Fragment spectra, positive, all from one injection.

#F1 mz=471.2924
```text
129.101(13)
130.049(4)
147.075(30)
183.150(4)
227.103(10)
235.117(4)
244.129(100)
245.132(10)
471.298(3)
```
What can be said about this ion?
Composition C21H39N6O6+; not identified further. Confidence 0.98. Eluted at 1.2 min.
Peak assignments: m/z 129.101 C6H13N2O+; m/z 147.075 C5H11N2O3+; m/z 244.129 C10H18N3O4+

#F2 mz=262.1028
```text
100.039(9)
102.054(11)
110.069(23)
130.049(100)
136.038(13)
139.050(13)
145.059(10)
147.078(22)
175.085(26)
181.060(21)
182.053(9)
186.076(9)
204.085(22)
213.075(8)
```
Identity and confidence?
C9H16N3O6+; most likely C9H15N3O6 as [M+H]+. No structure assigned. Confidence 0.93. Eluted at 1.5 min.
Peak assignments: m/z 100.039 C4H6NO2+; m/z 102.054 C4H8NO2+; m/z 130.049 C5H8NO3+; m/z 139.050 C6H7N2O2+; m/z 147.078 C8H9N3+•; m/z 181.060 C8H9N2O3+ (CH7NO3 lost); m/z 186.076 C8H12NO4+ (CH4N2O2 lost); m/z 204.085 C8H14NO5+ (CH2N2O lost)

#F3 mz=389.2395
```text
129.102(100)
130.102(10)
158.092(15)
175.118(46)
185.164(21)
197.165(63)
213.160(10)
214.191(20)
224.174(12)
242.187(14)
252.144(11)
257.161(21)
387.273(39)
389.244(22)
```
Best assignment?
C17H33N4O6+; most likely C17H32N4O6 as [M+H]+. No structure assigned. Class: Polypeptides. Confidence 0.96. Eluted at 1.2 min.
Peak assignments: m/z 129.102 C6H13N2O+; m/z 158.092 C6H12N3O2+; m/z 175.118 C6H15N4O2+; m/z 185.164 C10H21N2O+; m/z 197.165 C11H21N2O+; m/z 213.160 C11H21N2O2+; m/z 214.191 C11H24N3O+; m/z 224.174 C12H22N3O+
Candidates for C17H32N4O6 [M+H]+, with the chance of each: Lys-Leu-Glu, CC(C)CC(NC(=O)C(N)CCCCN)C(=O)NC(CCC(=O)O)C(=O)O, p=8%; Lys-Ile-Glu, CCC(C)C(NC(=O)C(N)CCCCN)C(=O)NC(CCC(=O)O)C(=O)O, p=6%; other, p=86%

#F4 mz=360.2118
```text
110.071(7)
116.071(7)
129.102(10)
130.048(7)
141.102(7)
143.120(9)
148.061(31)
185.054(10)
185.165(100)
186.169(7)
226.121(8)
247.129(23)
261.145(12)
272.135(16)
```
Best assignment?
C16H30N3O6+; most likely C16H29N3O6 as [M+H]+. No structure assigned. Class: Polypeptides. Confidence 0.98. Eluted at 3.1 min.
Peak assignments: m/z 110.071 C5H8N3+; m/z 116.071 C5H10NO2+; m/z 129.102 C6H13N2O+; m/z 141.102 C7H13N2O+; m/z 148.061 C5H10NO4+; m/z 185.054 C7H9N2O4+; m/z 185.165 C10H21N2O+; m/z 226.121 C15H16NO+; m/z 261.145 C14H19N3O2+•; m/z 272.135 C12H20N2O5+•
Candidates for C16H29N3O6 [M+H]+, with the chance of each: Leu-Val-Glu, CC(C)CC(N)C(=O)NC(C(=O)NC(CCC(=O)O)C(=O)O)C(C)C, p=4%; Ile-Val-Glu, CCC(C)C(N)C(=O)NC(C(=O)NC(CCC(=O)O)C(=O)O)C(C)C, p=4%; Val-Leu-Glu, CC(C)CC(NC(=O)C(N)C(C)C)C(=O)NC(CCC(=O)O)C(=O)O, p=3%; other, p=89%

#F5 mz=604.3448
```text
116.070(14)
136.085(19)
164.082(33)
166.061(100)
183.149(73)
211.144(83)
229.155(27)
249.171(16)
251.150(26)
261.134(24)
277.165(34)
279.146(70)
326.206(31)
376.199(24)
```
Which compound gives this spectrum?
C29H46N7O7+; most likely C29H45N7O7 as [M+H]+. No structure assigned. Class: Polypeptides. Confidence 0.94. Eluted at 4.8 min.
Peak assignments: m/z 116.070 C5H10NO2+; m/z 136.085 C7H10N3+; m/z 164.082 C8H10N3O+; m/z 166.061 C7H8N3O2+; m/z 183.149 C10H19N2O+; m/z 211.144 C11H19N2O2+; m/z 249.171 C15H23NO2+•; m/z 261.134 C13H17N4O2+; m/z 277.165 C14H21N4O2+; m/z 326.206 C16H28N3O4+; m/z 376.199 C20H28N2O5+•

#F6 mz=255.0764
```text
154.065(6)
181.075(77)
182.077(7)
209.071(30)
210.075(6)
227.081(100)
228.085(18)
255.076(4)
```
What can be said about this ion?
C14H11N2O3+; most likely C14H10N2O3 as [M+H]+. No structure assigned. Confidence 1.00. Eluted at 7.0 min.
Peak assignments: m/z 154.065 C11H8N+; m/z 181.075 C12H9N2+ (C2H2O3 lost); m/z 209.071 C13H9N2O+ (CH2O2 lost); m/z 227.081 C13H11N2O2+ (CO lost); m/z 255.076 precursor
Candidates for C14H10N2O3 [M+H]+, with the chance of each: 9H-Pyrido(3,4-b)indole-3-carboxylic acid, 1-acetyl-, CC(=O)c1nc(C(=O)O)cc2c1[nH]c1ccccc12, p=15%; O=C(O)c1cc2c([nH]c3ccccc32)c(C=CO)n1 (in silico), p=10%; other, p=75%

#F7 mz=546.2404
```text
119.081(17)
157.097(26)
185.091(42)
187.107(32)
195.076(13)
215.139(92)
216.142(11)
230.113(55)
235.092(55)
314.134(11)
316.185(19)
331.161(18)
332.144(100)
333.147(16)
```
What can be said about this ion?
C22H36N5O11+; most likely C22H35N5O11 as [M+H]+. No structure assigned. Class: Polypeptides. Confidence 0.97. Eluted at 3.5 min.
Peak assignments: m/z 119.081 C4H11N2O2+; m/z 157.097 C7H13N2O2+; m/z 185.091 C8H13N2O3+; m/z 187.107 C8H15N2O3+; m/z 195.076 C9H11N2O3+; m/z 215.139 C10H19N2O3+; m/z 230.113 C9H16N3O4+; m/z 235.092 C8H15N2O6+; m/z 314.134 C13H20N3O6+; m/z 316.185 C14H26N3O5+; m/z 331.161 C13H23N4O6+; m/z 332.144 C13H22N3O7+
Candidates for C22H35N5O11 [M+H]+, with the chance of each: CC(C)C(NC(=O)C(N)CC(=O)O)C(=O)N1CCCC1C(=O)NC(CO)C(=O)NC(CCC(=O)O)C(=O)O (in silico), p=10%; CC(C)C(N)C(=O)NC(CC(=O)O)C(=O)N1CCCC1C(=O)NC(CO)C(=O)NC(CCC(=O)O)C(=O)O (in silico), p=3%; other, p=87%

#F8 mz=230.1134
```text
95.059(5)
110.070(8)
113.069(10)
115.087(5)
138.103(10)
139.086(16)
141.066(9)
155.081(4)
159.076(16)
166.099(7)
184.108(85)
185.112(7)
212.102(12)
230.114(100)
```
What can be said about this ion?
C9H16N3O4+; most likely C9H15N3O4 as [M+H]+. No structure assigned. Class: Carboxylic acids and derivatives. Confidence 0.94. Eluted at 2.4 min.
Peak assignments: m/z 95.059 C5H7N2+; m/z 110.070 C5H8N3+; m/z 115.087 C5H11N2O+; m/z 138.103 C7H12N3+ (C2H4O4 lost); m/z 139.086 C7H11N2O+ (C2H5NO3 lost); m/z 155.081 C7H11N2O2+ (C2H5NO2 lost); m/z 159.076 C6H11N2O3+ (C3H5NO lost); m/z 184.108 C8H14N3O2+ (CH2O2 lost); m/z 212.102 C9H14N3O3+ (H2O lost); m/z 230.114 precursor

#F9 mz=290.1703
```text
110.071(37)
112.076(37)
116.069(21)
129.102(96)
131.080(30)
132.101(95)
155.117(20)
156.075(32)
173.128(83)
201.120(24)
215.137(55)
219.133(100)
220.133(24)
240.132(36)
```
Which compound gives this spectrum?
C12H24N3O5+; most likely C12H23N3O5 as [M+H]+. No structure assigned. Confidence 0.95. Eluted at 3.2 min.
Peak assignments: m/z 110.071 C5H8N3+; m/z 112.076 C6H10NO+; m/z 129.102 C6H13N2O+; m/z 132.101 C6H14NO2+; m/z 155.117 C8H15N2O+; m/z 173.128 C8H17N2O2+; m/z 219.133 C9H19N2O4+ (C3H5NO lost)

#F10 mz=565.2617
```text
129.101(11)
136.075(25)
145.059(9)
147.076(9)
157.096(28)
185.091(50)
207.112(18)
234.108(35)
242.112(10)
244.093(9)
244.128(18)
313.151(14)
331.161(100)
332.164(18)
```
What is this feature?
C25H37N6O9+; most likely C25H36N6O9 as [M+H]+. No structure assigned. Class: Polypeptides. Confidence 0.95. Eluted at 3.6 min.
Peak assignments: m/z 129.101 C6H13N2O+; m/z 136.075 C8H10NO+; m/z 145.059 C5H9N2O3+; m/z 147.076 C5H11N2O3+; m/z 157.096 C7H13N2O2+; m/z 185.091 C8H13N2O3+; m/z 207.112 C11H15N2O2+; m/z 234.108 C8H16N3O5+; m/z 242.112 C10H16N3O4+; m/z 244.128 C10H18N3O4+
Candidates for C25H36N6O9 [M+H]+, with the chance of each: CC(N)C(=O)NC(Cc1ccc(O)cc1)C(=O)N1CCCC1C(=O)NC(CO)C(=O)NCC(=O)NC(C)C(=O)O (in silico), p=10%; CC(NC(=O)CNC(=O)C(CO)NC(=O)C1CCCN1C(=O)C(C)NC(=O)C(N)Cc1ccc(O)cc1)C(=O)O (in silico), p=3%; other, p=87%

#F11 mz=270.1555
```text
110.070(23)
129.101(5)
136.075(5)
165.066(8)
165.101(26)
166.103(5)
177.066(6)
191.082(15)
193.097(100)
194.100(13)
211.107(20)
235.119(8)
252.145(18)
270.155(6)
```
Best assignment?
C11H20N5O3+; most likely C11H19N5O3 as [M+H]+. No structure assigned. Confidence 0.75. Eluted at 1.6 min.
Peak assignments: m/z 110.070 C5H8N3+; m/z 129.101 C6H13N2O+; m/z 136.075 C8H10NO+; m/z 165.066 C8H9N2O2+; m/z 165.101 C9H13N2O+; m/z 177.066 C9H9N2O2+ (C2H11N3O lost); m/z 193.097 C10H13N2O2+ (CH7N3O lost); m/z 211.107 C10H15N2O3+ (CH5N3 lost); m/z 235.119 C11H15N4O2+ (H2O + NH3 lost); m/z 252.145 C11H18N5O2+ (H2O lost); m/z 270.155 precursor

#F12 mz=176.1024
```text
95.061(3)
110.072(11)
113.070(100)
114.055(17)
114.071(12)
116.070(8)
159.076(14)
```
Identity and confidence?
Citrulline, NC(=O)NCCCC(N)C(=O)O; C6H13N3O3, [M+H]+. No standard was run. Class: Carboxylic acids and derivatives. Confidence 0.93. Eluted at 1.1 min.
Peak assignments: m/z 110.072 C5H8N3+ (CH6O3 lost); m/z 113.070 C5H9N2O+ (CH5NO2 lost); m/z 114.055 C5H8NO2+ (CH6N2O lost); m/z 116.070 C5H10NO2+ from *CCCC(N)C(=O)O; m/z 159.076 C6H11N2O3+ (NH3 lost)
Candidates for C6H13N3O3 [M+H]+, with the chance of each: Citrulline, NC(=O)NCCCC(N)C(=O)O, p=93%; other, p=7%

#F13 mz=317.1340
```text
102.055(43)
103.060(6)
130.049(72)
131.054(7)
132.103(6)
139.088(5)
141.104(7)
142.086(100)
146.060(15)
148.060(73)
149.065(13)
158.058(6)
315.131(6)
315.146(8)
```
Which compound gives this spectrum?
C13H21N2O7+; most likely C13H20N2O7 as [M+H]+. No structure assigned. Class: Carboxylic acids and derivatives. Confidence 0.95. Eluted at 5.4 min.
Peak assignments: m/z 102.055 C4H8NO2+; m/z 130.049 C5H8NO3+; m/z 142.086 C7H12NO2+; m/z 146.060 C9H8NO+; m/z 148.060 C5H10NO4+; m/z 158.058 C10H8NO+

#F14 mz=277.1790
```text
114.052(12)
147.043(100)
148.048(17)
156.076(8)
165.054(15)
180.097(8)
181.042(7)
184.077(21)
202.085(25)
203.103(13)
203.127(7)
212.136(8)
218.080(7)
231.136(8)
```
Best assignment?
Composition C17H25O3+; not identified further. Confidence 0.94. Eluted at 8.1 min.
Peak assignments: m/z 147.043 C9H7O2+; m/z 165.054 C9H9O3+; m/z 231.136 C15H19O2+ (C2H6O lost)

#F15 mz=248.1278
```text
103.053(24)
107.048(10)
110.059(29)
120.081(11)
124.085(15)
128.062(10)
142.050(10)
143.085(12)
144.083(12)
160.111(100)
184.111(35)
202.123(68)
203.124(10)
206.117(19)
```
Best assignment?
C14H18NO3+; most likely C14H17NO3 as [M+H]+. No structure assigned. Class: Carboxylic acids and derivatives. Confidence 0.96. Eluted at 7.8 min.
Peak assignments: m/z 103.053 C8H7+; m/z 107.048 C7H7O+; m/z 110.059 C6H8NO+; m/z 120.081 C8H10N+; m/z 142.050 C6H8NO3+; m/z 143.085 C11H11+; m/z 160.111 C11H14N+ (C3H4O3 lost); m/z 184.111 C13H14N+ (CH2O2 + H2O lost); m/z 206.117 C12H16NO2+ (C2H2O lost)
Candidates for C14H17NO3 [M+H]+, with the chance of each: 2-(4-oxopent-2-en-2-ylamino)-3-phenylpropanoic acid, CC(=O)C=C(C)NC(Cc1ccccc1)C(=O)O, p=45%; other, p=55%

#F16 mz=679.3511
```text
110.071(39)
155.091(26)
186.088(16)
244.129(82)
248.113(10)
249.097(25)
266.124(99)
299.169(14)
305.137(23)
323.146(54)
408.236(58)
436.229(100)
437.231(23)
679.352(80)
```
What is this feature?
C29H47N10O9+; most likely C29H46N10O9 as [M+H]+. No structure assigned. Class: Polypeptides. Confidence 0.99. Eluted at 3.4 min.
Peak assignments: m/z 110.071 C5H8N3+; m/z 155.091 C6H11N4O+; m/z 249.097 C11H13N4O3+; m/z 266.124 C11H16N5O3+; m/z 679.352 precursor
Candidates for C29H46N10O9 [M+H]+, with the chance of each: CC(C)CC(NC(=O)CNC(=O)C(CCC(N)=O)NC(=O)C(N)Cc1cnc[nH]1)C(=O)N1CCCC1C(=O)NC(CCC(N)=O)C(=O)O, p=46%; CCC(C)C(NC(=O)CNC(=O)C(CCC(N)=O)NC(=O)C(N)Cc1cnc[nH]1)C(=O)N1CCCC1C(=O)NC(CCC(N)=O)C(=O)O (in silico), p=5%; other, p=49%

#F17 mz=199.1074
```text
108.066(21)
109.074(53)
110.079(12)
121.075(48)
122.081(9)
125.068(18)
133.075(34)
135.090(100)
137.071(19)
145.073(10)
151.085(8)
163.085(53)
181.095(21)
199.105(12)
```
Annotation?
Composition C9H15N2O3+; not identified further. Another ion of the same compound would help confirm this. Confidence 0.93. Eluted at 2.8 min.
Peak assignments: m/z 121.075 C7H9N2+ (C2H6O3 lost); m/z 133.075 C8H9N2+ (CH6O3 lost); m/z 135.090 C8H11N2+ (CH2O2 + H2O lost); m/z 137.071 C7H9N2O+ (C2H6O2 lost); m/z 151.085 C8H11N2O+ (CH4O2 lost); m/z 163.085 C9H11N2O+ (2 H2O lost); m/z 181.095 C9H13N2O2+ (H2O lost); m/z 199.105 precursor

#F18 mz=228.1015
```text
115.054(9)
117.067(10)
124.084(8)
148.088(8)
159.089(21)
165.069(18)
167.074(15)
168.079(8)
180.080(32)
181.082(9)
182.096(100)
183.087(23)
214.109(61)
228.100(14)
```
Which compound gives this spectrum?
C14H14NO2+; most likely C14H13NO2 as [M+H]+. No structure assigned. Confidence 0.93. Eluted at 6.9 min.
Peak assignments: m/z 115.054 C9H7+; m/z 165.069 C13H9+ (CH5NO2 lost); m/z 168.079 C12H10N+ (C2H4O2 lost); m/z 180.080 C13H10N+ (CH4O2 lost); m/z 182.096 C13H12N+ (CH2O2 lost); m/z 228.100 precursor
Candidates for C14H13NO2 [M+H]+, with the chance of each: 2-(2-anilinophenyl)acetic acid, O=C(O)Cc1ccccc1Nc1ccccc1, p=42%; 1,2,3,4-tetrahydrobenzo[f]quinoline-3-carboxylic acid, O=C(O)C1CCc2c(ccc3ccccc23)N1, p=5%; other, p=53%

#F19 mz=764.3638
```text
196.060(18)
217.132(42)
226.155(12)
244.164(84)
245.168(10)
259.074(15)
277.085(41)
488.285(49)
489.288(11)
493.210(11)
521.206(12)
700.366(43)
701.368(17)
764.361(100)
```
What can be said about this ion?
C35H54N7O10S+; most likely C35H53N7O10S as [M+H]+. No structure assigned. Class: Polypeptides. Confidence 0.90. Eluted at 3.8 min.
Peak assignments: m/z 217.132 C13H17N2O+; m/z 244.164 C11H22N3O3+; m/z 764.361 precursor
Candidates for C35H53N7O10S [M+H]+, with the chance of each: CS(=O)CCC(NC(=O)C(N)CCC(=O)O)C(=O)N1CCCC1C(=O)NC(Cc1ccccc1)C(=O)N1CCCC1C(=O)NC(CCCCN)C(=O)O (in silico), p=23%; other, p=77%

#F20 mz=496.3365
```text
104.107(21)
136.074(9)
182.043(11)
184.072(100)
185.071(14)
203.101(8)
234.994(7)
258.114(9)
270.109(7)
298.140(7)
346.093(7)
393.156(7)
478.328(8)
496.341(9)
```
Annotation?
Fragments are those of a lysophosphatidylcholine. Mass fits LPC 16:0, C24H50NO7P, as [M+H]+. Eluted at 8.9 min.
Peak assignments: m/z 104.107 C5H14NO+; m/z 182.043 C8H8NO4+; m/z 184.072 C5H15NO4P+; m/z 270.109 C9H21NO6P+; m/z 298.140 C11H25NO6P+; m/z 478.328 C24H49NO6P+ (H2O lost); m/z 496.341 precursor

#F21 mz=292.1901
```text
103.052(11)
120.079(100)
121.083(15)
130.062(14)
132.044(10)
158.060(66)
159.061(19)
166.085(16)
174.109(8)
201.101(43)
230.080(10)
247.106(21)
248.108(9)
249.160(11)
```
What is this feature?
C17H26NO3+; most likely C17H25NO3 as [M+H]+. No structure assigned. Class: Carboxylic acids and derivatives. Confidence 0.92. Eluted at 8.5 min.
Peak assignments: m/z 120.079 C8H10N+; m/z 132.044 C8H6NO+; m/z 158.060 C10H8NO+; m/z 166.085 C9H12NO2+
Candidates for C17H25NO3 [M+H]+, with the chance of each: Phe-C8:0, CCCCCCCC(=O)NC(Cc1ccccc1)C(=O)O, p=20%; other, p=80%

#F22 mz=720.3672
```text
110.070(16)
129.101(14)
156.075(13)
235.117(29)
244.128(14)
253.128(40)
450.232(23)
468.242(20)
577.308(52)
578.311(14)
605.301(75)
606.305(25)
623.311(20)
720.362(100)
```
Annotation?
C32H50N9O10+; most likely C32H49N9O10 as [M+H]+. No structure assigned. Class: Polypeptides. Confidence 0.91. Eluted at 3.6 min.
Peak assignments: m/z 110.070 C5H8N3+; m/z 129.101 C6H13N2O+; m/z 156.075 C6H10N3O2+; m/z 235.117 C10H19O6+; m/z 244.128 C10H18N3O4+; m/z 605.301 C27H41N8O8+; m/z 623.311 C27H43N8O9+ (C5H7NO lost); m/z 720.362 precursor

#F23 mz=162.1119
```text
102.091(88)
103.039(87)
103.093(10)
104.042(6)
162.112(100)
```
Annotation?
Composition C7H16NO3+; not identified further. Class: Organonitrogen compounds. Confidence 1.00. Eluted at 1.0 min.
Peak assignments: m/z 102.091 C5H12NO+ (C2H4O2 lost); m/z 103.039 C4H7O3+ (C3H9N lost); m/z 162.112 precursor

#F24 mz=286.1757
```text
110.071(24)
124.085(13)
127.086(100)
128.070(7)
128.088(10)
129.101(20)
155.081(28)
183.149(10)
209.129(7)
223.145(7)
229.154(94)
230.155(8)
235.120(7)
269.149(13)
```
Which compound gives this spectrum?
C13H24N3O4+; most likely C13H23N3O4 as [M+H]+. No structure assigned. Confidence 0.98. Eluted at 3.5 min.
Peak assignments: m/z 110.071 C5H8N3+; m/z 127.086 C6H11N2O+; m/z 128.070 C6H10NO2+; m/z 129.101 C6H13N2O+; m/z 155.081 C7H11N2O2+; m/z 183.149 C10H19N2O+; m/z 229.154 C11H21N2O3+ (C2H3NO lost); m/z 269.149 C13H21N2O4+ (NH3 lost)
Candidates for C13H23N3O4 [M+H]+, with the chance of each: Gly-Pro-Ile, CCC(C)C(NC(=O)C1CCCN1C(=O)CN)C(=O)O, p=14%; Gly-Pro-Leu, CC(C)CC(NC(=O)C1CCCN1C(=O)CN)C(=O)O, p=8%; other, p=78%

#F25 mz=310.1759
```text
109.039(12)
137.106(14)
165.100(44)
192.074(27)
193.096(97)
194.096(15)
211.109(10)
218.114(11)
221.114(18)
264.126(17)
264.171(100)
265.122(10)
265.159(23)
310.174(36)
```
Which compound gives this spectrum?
C15H24N3O4+; most likely C15H23N3O4 as [M+H]+. No structure assigned. Class: Carboxylic acids and derivatives. Confidence 0.94. Eluted at 8.4 min.
Peak assignments: m/z 109.039 C5H5N2O+; m/z 137.106 C8H13N2+; m/z 193.096 C10H13N2O2+; m/z 194.096 C14H12N+; m/z 221.114 C11H15N3O2+•; m/z 264.171 C14H22N3O2+ (CH2O2 lost); m/z 310.174 precursor

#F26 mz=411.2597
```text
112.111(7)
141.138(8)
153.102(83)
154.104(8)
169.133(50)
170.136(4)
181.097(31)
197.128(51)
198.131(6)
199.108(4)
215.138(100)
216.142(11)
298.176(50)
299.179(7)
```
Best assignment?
C20H35N4O5+; most likely C20H34N4O5 as [M+H]+. No structure assigned. Confidence 0.94. Eluted at 4.3 min.
Peak assignments: m/z 112.111 C7H14N+; m/z 141.138 C8H17N2+; m/z 153.102 C8H13N2O+; m/z 169.133 C9H17N2O+; m/z 181.097 C9H13N2O2+; m/z 197.128 C10H17N2O2+; m/z 199.108 C9H15N2O3+; m/z 215.138 C10H19N2O3+; m/z 298.176 C14H24N3O4+

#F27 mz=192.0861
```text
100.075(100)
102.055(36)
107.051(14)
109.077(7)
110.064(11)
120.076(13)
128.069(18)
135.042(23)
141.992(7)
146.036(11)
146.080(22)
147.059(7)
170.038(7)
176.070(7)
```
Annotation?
C7H14NO5+; most likely C7H13NO5 as [M+H]+. No structure assigned. Class: Carboxylic acids and derivatives. Confidence 0.97. Eluted at 3.4 min.
Peak assignments: m/z 100.075 C5H10NO+ (C2H4O4 lost); m/z 102.055 C4H8NO2+ (C3H6O3 lost); m/z 146.080 C6H12NO3+ (CH2O2 lost)
Candidates for C7H13NO5 [M+H]+, with the chance of each: CC(NC(C(=O)O)C(C)O)C(=O)O, p=19%; N-lactoylthreonine, CC(O)C(=O)NC(C(=O)O)C(C)O, p=3%; other, p=78%

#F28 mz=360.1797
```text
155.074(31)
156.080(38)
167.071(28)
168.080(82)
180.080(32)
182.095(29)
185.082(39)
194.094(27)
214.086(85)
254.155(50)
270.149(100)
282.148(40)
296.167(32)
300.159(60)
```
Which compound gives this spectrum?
C20H26NO5+; most likely C20H25NO5 as [M+H]+. No structure assigned. Confidence 0.90. Eluted at 7.4 min.
Peak assignments: m/z 156.080 C11H10N+; m/z 168.080 C12H10N+; m/z 180.080 C13H10N+; m/z 182.095 C13H12N+; m/z 185.082 C12H11NO+•; m/z 214.086 C13H12NO2+; m/z 270.149 C17H20NO2+ (C3H6O3 lost); m/z 282.148 C18H20NO2+ (C2H6O3 lost); m/z 300.159 C18H22NO3+ (C2H4O2 lost)

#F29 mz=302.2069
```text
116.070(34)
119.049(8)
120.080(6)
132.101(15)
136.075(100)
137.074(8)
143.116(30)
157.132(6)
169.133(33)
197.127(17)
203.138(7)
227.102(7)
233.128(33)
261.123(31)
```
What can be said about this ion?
C14H28N3O4+; most likely C14H27N3O4 as [M+H]+. No structure assigned. Confidence 0.94. Eluted at 4.1 min.
Peak assignments: m/z 116.070 C5H10NO2+; m/z 119.049 C8H7O+; m/z 120.080 C8H10N+; m/z 132.101 C6H14NO2+; m/z 136.075 C8H10NO+; m/z 143.116 C7H15N2O+; m/z 169.133 C9H17N2O+; m/z 197.127 C10H17N2O2+; m/z 203.138 C9H19N2O3+ (C5H9NO lost)

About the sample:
Organism: Staphylococcus aureus
MS platform: maXis
Preparation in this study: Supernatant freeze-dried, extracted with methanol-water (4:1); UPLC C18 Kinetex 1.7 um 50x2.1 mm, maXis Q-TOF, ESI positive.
Time: day 9
Extract: methanol-water (4:1)
Treatment: monoculture
Medium: BHI broth, anaerobic
Material: culture supernatant
Strain: JE2
Study: C.acnes and S.aureus BHI coculture
Keywords: S. aureus, C. acnes, Coculture, skin microorganism
MassIVE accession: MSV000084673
